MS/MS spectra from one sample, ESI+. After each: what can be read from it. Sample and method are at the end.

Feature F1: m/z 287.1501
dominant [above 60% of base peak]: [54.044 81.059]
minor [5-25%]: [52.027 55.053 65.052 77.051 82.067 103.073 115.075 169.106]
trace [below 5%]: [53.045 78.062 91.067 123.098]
Unassigned. Eluted at 0.9 min.

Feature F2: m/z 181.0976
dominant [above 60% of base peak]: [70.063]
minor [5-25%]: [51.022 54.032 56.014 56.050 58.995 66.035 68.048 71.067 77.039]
The ion is C9H13N2O2+. Eluted at 0.5 min.
Assigned peaks: 51.022 C4H3+ (C5H10N2O2 lost); 54.032 C3H4N+ (C6H9NO2 lost); 56.014 C2H2NO+ (C7H11NO lost); 56.050 C3H6N+ (C6H7NO2 lost); 66.035 C4H4N+ (C5H9NO2 lost); 68.048 C4H6N+ (C5H7NO2 lost); 70.063 C4H8N+ (C5H5NO2 lost); 77.039 C6H5+ (C3H8N2O2 lost)

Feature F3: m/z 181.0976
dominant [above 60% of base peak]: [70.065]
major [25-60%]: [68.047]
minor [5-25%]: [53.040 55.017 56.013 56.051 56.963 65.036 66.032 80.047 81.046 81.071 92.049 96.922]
The ion is C9H13N2O2+. Eluted at 0.5 min.
Assigned peaks: 53.040 C4H5+ (C5H8N2O2 lost); 55.017 C3H3O+ (C6H10N2O lost); 56.013 C2H2NO+ (C7H11NO lost); 56.051 C3H6N+ (C6H7NO2 lost); 66.032 C4H4N+ (C5H9NO2 lost); 70.065 C4H8N+ (C5H5NO2 lost); 81.071 C6H9+ (C3H4N2O2 lost); 92.049 C6H6N+ (C3H7NO2 lost)

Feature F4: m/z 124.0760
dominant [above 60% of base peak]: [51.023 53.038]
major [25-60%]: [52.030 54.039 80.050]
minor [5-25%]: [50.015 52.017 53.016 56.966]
Likely formula C7H9NO ([M+H]+, ion C7H10NO+). Eluted at 0.5 min.
Assigned peaks: 51.023 C4H3+ (C3H7NO lost); 52.017 C3H2N+ (C4H8O lost); 53.038 C4H5+ (C3H5NO lost); 80.050 C5H6N+ (C2H4O lost)

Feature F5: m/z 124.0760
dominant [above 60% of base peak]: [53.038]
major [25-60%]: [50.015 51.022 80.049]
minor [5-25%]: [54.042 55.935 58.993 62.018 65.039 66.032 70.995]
Likely formula C7H9NO ([M+H]+, ion C7H10NO+). Eluted at 0.6 min.
Assigned peaks: 51.022 C4H3+ (C3H7NO lost); 53.038 C4H5+ (C3H5NO lost); 65.039 C5H5+ (C2H5NO lost); 66.032 C4H4N+ (C3H6O lost); 80.049 C5H6N+ (C2H4O lost)
Chance of each structure for C7H9NO [M+H]+: 2-Amino-4-methylphenol, Cc1ccc(O)c(N)c1 0.24; 4-amino-2-methylphenol, Cc1cc(N)ccc1O 0.22; 5-Amino-2-methylphenol, Cc1ccc(N)cc1O 0.05; 2,6-Dimethyl-3-hydroxypyridine, Cc1ccc(O)c(C)n1 0.03; 4-hydroxy-6-methylaniline, Cc1cc(O)ccc1N 0.03; not listed 0.43

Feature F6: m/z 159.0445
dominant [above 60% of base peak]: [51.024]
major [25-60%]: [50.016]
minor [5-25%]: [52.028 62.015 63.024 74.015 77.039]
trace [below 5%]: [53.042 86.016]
The ion is C10H7O2+. Eluted at 1.2 min.
Assigned peaks: 51.024 C4H3+ (C6H4O2 lost); 63.024 C5H3+ (C5H4O2 lost); 77.039 C6H5+ (C4H2O2 lost)
Chance of each structure for C10H6O2 [M+H]+: 4-oxo-4-phenylbut-2-ynal, O=CC#CC(=O)c1ccccc1 0.06; 1,4-Naphthoquinone, O=C1C=CC(=O)c2ccccc21 0.04; not listed 0.90

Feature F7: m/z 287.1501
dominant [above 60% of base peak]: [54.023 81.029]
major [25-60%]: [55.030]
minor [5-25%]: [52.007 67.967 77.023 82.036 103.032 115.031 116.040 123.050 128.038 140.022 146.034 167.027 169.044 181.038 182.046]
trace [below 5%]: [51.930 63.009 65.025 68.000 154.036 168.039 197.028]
Not annotated. Eluted at 0.9 min.

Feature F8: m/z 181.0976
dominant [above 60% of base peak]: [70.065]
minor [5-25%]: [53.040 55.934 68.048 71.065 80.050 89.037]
The ion is C9H13N2O2+. Eluted at 0.6 min.
Assigned peaks: 53.040 C4H5+ (C5H8N2O2 lost); 68.048 C4H6N+ (C5H7NO2 lost); 70.065 C4H8N+ (C5H5NO2 lost); 80.050 C5H6N+ (C4H7NO2 lost)

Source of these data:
Species: Antarctic bacteria
MS platform: Agilent QTOF
Medium: YES
Data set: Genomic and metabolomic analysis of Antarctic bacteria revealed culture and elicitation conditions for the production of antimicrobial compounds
Tags: Metabolome, Antarctic, Bacteria
